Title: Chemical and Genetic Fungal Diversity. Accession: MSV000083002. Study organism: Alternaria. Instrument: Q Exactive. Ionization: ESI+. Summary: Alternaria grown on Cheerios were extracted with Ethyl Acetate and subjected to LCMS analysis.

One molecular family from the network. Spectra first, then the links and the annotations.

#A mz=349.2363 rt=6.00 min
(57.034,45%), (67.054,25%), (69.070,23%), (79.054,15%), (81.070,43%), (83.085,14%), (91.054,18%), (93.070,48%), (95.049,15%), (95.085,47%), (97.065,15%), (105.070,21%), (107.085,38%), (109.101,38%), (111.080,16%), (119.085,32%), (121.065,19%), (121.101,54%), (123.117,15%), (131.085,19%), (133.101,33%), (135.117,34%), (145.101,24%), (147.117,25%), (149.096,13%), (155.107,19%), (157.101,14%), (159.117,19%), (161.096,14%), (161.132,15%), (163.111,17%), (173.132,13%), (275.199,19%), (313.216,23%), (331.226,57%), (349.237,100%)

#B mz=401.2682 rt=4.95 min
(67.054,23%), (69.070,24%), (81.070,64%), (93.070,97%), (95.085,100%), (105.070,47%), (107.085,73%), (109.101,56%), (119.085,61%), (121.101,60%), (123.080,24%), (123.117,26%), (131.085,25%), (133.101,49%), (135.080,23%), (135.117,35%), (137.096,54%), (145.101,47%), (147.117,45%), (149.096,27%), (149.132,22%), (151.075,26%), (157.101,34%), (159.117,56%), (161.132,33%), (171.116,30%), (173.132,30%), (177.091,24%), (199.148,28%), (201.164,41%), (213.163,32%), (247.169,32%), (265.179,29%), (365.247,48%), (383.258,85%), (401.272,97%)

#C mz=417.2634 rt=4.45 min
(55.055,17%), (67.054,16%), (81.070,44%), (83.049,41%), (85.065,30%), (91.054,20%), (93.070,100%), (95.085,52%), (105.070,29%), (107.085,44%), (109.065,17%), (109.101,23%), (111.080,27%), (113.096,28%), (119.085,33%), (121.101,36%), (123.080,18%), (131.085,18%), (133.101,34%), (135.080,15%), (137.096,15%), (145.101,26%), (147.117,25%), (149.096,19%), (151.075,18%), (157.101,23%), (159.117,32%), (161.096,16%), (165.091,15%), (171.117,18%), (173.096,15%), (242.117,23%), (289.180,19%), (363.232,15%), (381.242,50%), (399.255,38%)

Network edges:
C = B +O (15.995)
B = A +C4H4 (52.032)

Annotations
B: C25H36O4, [M+H]+: CC(C(=O)O)C1CCC2(C)C3C(=O)C=C4C(CCC(=O)C4(C)C)C3(C)CCC12C or an isomer (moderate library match).
C: Main product ions: 381.242 C25H33O3+, 95.085 C7H11+, 93.070 C7H9+, 81.070 C6H9+. The ion is C25H37O5+.
A: The ion is C21H33O4+.
